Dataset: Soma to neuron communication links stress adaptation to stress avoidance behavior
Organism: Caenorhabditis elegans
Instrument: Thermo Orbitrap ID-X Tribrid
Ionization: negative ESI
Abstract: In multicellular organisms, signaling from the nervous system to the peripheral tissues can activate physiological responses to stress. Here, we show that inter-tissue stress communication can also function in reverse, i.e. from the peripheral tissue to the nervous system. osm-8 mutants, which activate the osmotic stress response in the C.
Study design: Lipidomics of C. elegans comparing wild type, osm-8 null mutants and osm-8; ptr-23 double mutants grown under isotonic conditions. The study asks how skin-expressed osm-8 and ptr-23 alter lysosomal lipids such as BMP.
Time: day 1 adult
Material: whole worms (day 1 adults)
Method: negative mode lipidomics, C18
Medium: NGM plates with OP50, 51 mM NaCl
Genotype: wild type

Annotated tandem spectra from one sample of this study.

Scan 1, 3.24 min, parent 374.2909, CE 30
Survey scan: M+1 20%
59.0138,35 "C2H3O2-"
70.0298,17 "C3H4NO-"
225.2223,8 "C15H29O-"
254.2493,4 "C16H32NO-"
266.2495,6 "C17H32NO-"
286.2758,9 "C17H36NO2- (C3H4O3 lost)"
314.2703,100 "C18H36NO3- (C2H4O2 lost)"
What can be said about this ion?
Ion formula C20H40NO5-; adduct and structure open. Likely class: Carboxylic acids and derivatives. (p = 1.00)

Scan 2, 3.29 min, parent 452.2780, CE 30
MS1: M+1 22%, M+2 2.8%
196.0380,11 "C5H11NO5P-"
255.2330,100 "C16H31O2-"
452.2784,16 "precursor"
What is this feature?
Lipid: LPE 16:0 (C21H44NO7P, [M-H]-). The spectrum gives chain length, not branching or attachment site.

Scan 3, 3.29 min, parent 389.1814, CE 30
54.9219,9
57.0345,9 "C3H5O-"
59.0138,100 "C2H3O2-"
99.0455,11 "C5H7O2-"
138.1393,9
273.2842,9
What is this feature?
Ion formula C18H29O9-; adduct and structure open. (p = 0.99)

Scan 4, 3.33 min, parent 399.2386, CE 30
59.0139,100 "C2H3O2-"
168.9400,24
306.0347,25
What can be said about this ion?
Ion formula C21H35O7-; adduct and structure open. (p = 0.91)

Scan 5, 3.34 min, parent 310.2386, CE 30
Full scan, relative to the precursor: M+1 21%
86.0248,41 "C3H4NO2-"
98.0249,14 "C4H4NO2-"
241.8336,9
249.2220,18 "C17H29O- (CH3NO2 lost)"
252.2341,35 "C16H30NO- (C2H2O2 lost)"
262.9296,8
280.2284,100 "C17H30NO2- (CH2O lost)"
281.1969,8
Best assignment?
Ion formula C18H32NO3-; adduct and structure open. (p = 0.98)

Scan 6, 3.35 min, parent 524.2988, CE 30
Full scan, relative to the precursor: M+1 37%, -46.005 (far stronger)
61.9884,17
70.0871,16
72.9286,15
221.1061,16 "C12H15NO3-•"
269.2488,100 "C17H33O2-"
524.2985,21 "precursor"
What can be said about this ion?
Ion formula C24H47NO9P-; adduct and structure open. Likely class: Glycerophospholipids. Another ion of the same compound would help confirm this. (p = 0.94)

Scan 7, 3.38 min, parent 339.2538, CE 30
59.0138,48 "C2H3O2-"
75.0087,100 "C2H3O3-"
146.0578,42
174.8688,50
Which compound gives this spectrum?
Ion formula C20H35O4-; adduct and structure open. (p = 0.94)

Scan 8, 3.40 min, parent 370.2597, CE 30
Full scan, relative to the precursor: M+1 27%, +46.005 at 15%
59.0137,100 "C2H3O2-"
341.7132,22
342.8418,22
Annotation?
Ion formula C20H36NO5-; adduct and structure open. (p = 0.90)

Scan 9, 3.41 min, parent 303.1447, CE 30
54.0046,18
59.0137,100 "C2H3O2-"
87.0087,35 "C3H3O3-"
111.0448,18 "C6H7O2-"
113.0612,21 "C6H9O2-"
What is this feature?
Ion formula C14H23O7-; adduct and structure open. (p = 0.94)

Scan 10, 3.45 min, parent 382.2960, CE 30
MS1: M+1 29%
59.0138,100 "C2H3O2-"
88.8654,4
Best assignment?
Ion formula C22H40NO4-; adduct and structure open. (p = 0.97)

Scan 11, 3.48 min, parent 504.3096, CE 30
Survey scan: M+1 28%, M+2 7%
307.2642,100 "C20H35O2-"
308.2678,7
Annotation?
Level 3: LPE 20:2 | C25H48NO7P | [M-H]-.

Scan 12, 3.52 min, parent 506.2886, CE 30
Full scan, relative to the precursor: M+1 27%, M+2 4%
140.0118,7 "C2H7NO4P-"
281.2487,100 "C18H33O2-"
282.2521,5
Which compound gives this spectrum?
Ion C24H45NO8P-, likely [M-H]- of C24H46NO8P; structure open. Likely class: Glycerophospholipids. (p = 0.99).
Possible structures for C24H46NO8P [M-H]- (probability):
CCCCCCCCC=CCCCCCCCC(=O)OCC(COP(=O)(O)OCCN)OC=O (in silico): 15%
CCCCCCCCC=CCCCCCCCC(=O)OC(COC=O)COP(=O)(O)OCCN (in silico): 8%
none of these: 77%

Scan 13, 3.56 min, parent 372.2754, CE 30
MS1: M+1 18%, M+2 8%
59.0138,100 "C2H3O2-"
72.8886,5
86.0248,12 "C3H4NO2-"
129.9966,5
268.2666,5
282.2442,37 "C17H32NO2- (C3H6O3 lost)"
What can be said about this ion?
Ion formula C20H38NO5-; adduct and structure open. (p = 0.96)

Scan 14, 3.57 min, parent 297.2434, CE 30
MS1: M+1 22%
57.0345,1 "C3H5O-"
59.0138,2 "C2H3O2-"
83.0501,2 "C5H7O-"
87.0088,1 "C3H3O3-"
97.0661,1 "C6H9O-"
215.0921,1
253.1806,1 "C15H25O3- (C3H8 lost)"
253.2182,1 "C16H29O2- (C2H4O lost)"
253.2531,3 "C17H33O- (CO2 lost)"
279.1958,1
279.2330,2 "C18H31O2- (H2O lost)"
297.2435,100 "precursor"
Identity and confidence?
Ion formula C18H33O3-; adduct and structure open. (p = 0.99)

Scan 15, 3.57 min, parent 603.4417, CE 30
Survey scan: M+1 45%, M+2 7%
203.1801,5 "C15H23-"
257.2274,26 "C19H29-"
301.2174,100 "C20H29O2-"
302.2204,6
What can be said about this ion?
Ion formula C40H59O4-; adduct and structure open. Likely class: Fatty Acyls. (p = 0.99)

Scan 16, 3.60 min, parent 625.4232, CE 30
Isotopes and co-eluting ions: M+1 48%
257.2272,25 "C19H29-"
301.2172,100 "C20H29O2-"
302.2201,4
625.4158,24
Best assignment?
Ion formula C40H58NaO4-; adduct and structure open. Another ion of the same compound would help confirm this. (p = 0.92)

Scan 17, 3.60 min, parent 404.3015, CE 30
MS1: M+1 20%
59.0138,100 "C2H3O2-"
86.0245,26 "C3H4NO2-"
268.2647,6 "C17H34NO-"
282.2439,88 "C17H32NO2-"
312.2544,24 "C18H34NO3- (C3H8O3 lost)"
Which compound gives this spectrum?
Ion formula C21H42NO6-; adduct and structure open. Another ion of the same compound would help confirm this. (p = 0.98)

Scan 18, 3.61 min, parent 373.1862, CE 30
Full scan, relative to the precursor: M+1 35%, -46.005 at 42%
57.0346,10 "C3H5O-"
59.0139,100 "C2H3O2-"
86.0248,11
97.0662,11 "C6H9O-"
283.2498,16
327.2514,8
357.0128,9
Identity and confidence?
Ion formula C18H29O8-; adduct and structure open. (p = 0.98)

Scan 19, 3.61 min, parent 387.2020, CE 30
57.0343,11 "C3H5O-"
59.0139,100 "C2H3O2-"
61.9884,20
87.0089,16 "C3H3O3-"
237.1531,12
343.2584,10
373.2238,10
377.9578,10
387.2042,20 "precursor"
Annotation?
Ion formula C19H31O8-; adduct and structure open. (p = 0.98)

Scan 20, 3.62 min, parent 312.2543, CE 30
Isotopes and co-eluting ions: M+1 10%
59.0138,6 "C2H3O2-"
86.0246,44 "C3H4NO2-"
268.2647,6 "C17H34NO- (CO2 lost)"
282.2439,100 "C17H32NO2- (CH2O lost)"
Identity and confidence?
Ion formula C18H34NO3-; adduct and structure open. (p = 0.90)

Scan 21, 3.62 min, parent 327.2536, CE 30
59.0139,100 "C2H3O2-"
75.0090,74 "C2H3O3-"
127.0395,59 "C6H7O3-"
309.2458,94
Annotation?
Ion formula C19H35O4-; adduct and structure open. (p = 0.99)

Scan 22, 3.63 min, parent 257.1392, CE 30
57.0348,18 "C3H5O-"
59.0140,39 "C2H3O2-"
87.0088,29 "C3H3O3-"
149.1733,17
153.0927,23 "C9H13O2-"
196.8769,16
199.0615,20 "C9H11O5- (C4H10 lost)"
213.1128,25 "C11H17O4- (C2H4O lost)"
257.1406,100 "precursor"
Which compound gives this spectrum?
Ion formula C13H21O5-; adduct and structure open. (p = 0.99)

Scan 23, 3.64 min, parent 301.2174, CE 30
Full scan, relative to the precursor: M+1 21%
59.0138,11 "C2H3O2-"
135.1175,1 "C10H15-"
203.1804,9 "C15H23- (C5H6O2 lost)"
223.1709,2 "C14H23O2- (C6H6 lost)"
229.1963,1 "C17H25- (C3H4O2 lost)"
257.2275,35 "C19H29- (CO2 lost)"
283.2075,2 "C20H27O- (H2O lost)"
301.2173,100 "precursor"
What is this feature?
[M-H]- of FA 20:5, C20H30O2. (p = 0.91)

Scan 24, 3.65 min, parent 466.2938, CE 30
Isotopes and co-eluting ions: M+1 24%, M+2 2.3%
196.0380,11 "C5H11NO5P-"
269.2486,100 "C17H33O2-"
466.2942,19 "precursor"
Identity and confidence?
[M-H]- of LPE 17:0, C22H46NO7P (rule-based lipid annotation).

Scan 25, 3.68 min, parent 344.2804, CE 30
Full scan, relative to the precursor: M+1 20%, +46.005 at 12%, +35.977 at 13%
59.0138,100 "C2H3O2-"
87.0089,15 "C3H3O3-"
107.0390,12
126.9051,20
283.2469,20
Identity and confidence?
Ion formula C19H38NO4-; adduct and structure open. (p = 1.00)

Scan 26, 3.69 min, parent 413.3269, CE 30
59.0138,100 "C2H3O2-"
199.1711,16 "C12H23O2-"
379.3222,4
395.3166,7 "C24H43O4- (H2O lost)"
Identity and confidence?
Ion formula C24H45O5-; adduct and structure open. (p = 0.99)

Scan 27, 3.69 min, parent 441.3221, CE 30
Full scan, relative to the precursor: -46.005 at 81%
59.0139,100 "C2H3O2-"
74.9892,34
84.9821,34
What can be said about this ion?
Ion formula C25H45O6-; adduct and structure open. Another ion of the same compound would help confirm this. (p = 0.94)

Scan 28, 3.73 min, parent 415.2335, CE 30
59.0139,100 "C2H3O2-"
70.9081,11
143.0708,11 "C7H11O3-"
150.9919,11
277.2177,19 "C18H29O2-"
What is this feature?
Ion formula C21H35O8-; adduct and structure open. (p = 0.90)

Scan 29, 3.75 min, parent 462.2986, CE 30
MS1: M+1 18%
59.0136,6 "C2H3O2-"
114.1517,5
140.0122,15 "C2H7NO4P-"
196.0381,33 "C5H11NO5P-"
200.1816,5
243.8105,5
265.2536,9 "C18H33O-"
387.1851,4
401.2451,7
462.2993,100 "precursor"
What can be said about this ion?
Ion formula C23H45NO6P-; adduct and structure open. Likely class: Glycerophospholipids. (p = 0.99)
